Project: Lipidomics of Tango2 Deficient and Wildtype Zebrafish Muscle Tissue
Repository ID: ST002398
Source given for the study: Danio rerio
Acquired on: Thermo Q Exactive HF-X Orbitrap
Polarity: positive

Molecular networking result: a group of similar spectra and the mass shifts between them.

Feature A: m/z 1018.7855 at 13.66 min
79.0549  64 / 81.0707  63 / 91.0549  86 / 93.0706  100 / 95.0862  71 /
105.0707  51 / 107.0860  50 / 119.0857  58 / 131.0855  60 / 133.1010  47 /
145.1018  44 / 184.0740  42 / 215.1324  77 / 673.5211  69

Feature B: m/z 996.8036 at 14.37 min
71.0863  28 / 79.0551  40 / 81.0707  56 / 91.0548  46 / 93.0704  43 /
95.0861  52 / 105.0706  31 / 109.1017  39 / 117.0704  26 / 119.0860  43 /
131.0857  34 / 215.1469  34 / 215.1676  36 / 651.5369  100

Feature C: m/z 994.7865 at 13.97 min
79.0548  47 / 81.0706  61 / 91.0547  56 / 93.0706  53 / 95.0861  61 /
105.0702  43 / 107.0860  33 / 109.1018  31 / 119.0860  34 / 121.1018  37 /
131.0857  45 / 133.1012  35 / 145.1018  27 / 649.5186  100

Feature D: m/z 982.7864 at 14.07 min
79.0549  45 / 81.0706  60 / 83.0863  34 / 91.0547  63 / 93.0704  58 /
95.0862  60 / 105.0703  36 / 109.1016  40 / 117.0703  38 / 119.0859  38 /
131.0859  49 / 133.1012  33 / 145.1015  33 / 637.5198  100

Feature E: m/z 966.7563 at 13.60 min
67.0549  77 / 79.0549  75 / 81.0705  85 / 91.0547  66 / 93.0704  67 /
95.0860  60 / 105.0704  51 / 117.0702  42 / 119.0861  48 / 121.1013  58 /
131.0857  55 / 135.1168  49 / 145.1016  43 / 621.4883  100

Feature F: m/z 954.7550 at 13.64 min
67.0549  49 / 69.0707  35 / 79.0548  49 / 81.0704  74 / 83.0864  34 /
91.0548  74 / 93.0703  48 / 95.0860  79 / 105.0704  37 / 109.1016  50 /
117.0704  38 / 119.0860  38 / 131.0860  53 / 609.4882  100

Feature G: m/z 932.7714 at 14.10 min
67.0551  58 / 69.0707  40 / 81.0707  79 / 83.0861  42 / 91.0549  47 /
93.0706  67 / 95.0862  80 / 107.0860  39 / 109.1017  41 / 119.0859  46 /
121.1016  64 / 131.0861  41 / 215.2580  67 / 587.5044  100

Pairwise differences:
F to C: +40.0315, +C3H4
E to C: +28.0302, +C2H4
D to C: +12.0001, +C
C to B: +2.0171, +H2
F to A: +64.0305, +C5H4
G to D: +50.0150, +C4H2

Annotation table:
C: Level 3: TG 62:13 | C65H100O6 | [M+NH4]+.
F: Level 3: TG 59:12 | C62H96O6 | [M+NH4]+.
E: Likely formula C63H96O6 ([M+NH4]+, ion C63H100NO6+). Class: Glycerolipids.
D: Lipid: TG 61:12 (C64H100O6, [M+NH4]+).
B: Fragment formulas: 651.5369 C43H71O4+, 95.0861 C7H11+, 81.0707 C6H9+. Composition C65H106NO6+; not identified further. Class: Glycerolipids.
A: Peaks explained: 673.5211 C45H69O4+, 131.0855 C10H11+, 119.0857 C9H11+, 95.0862 C7H11+, 93.0706 C7H9+, 91.0549 C7H7+. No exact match. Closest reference: TG 62:14 ([M+NH4]+ 992.7702), shifted by +26.0157 (+C2H2). 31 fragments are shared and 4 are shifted. Ion C67H104NO6+, neutral C67H100O6. Probably C2H2 more (two carbons and a double bond); the site is not known. The scaffold is a hypothesis.
G: Likely formula C60H98O6 ([M+NH4]+, ion C60H102NO6+). Class: Glycerolipids.
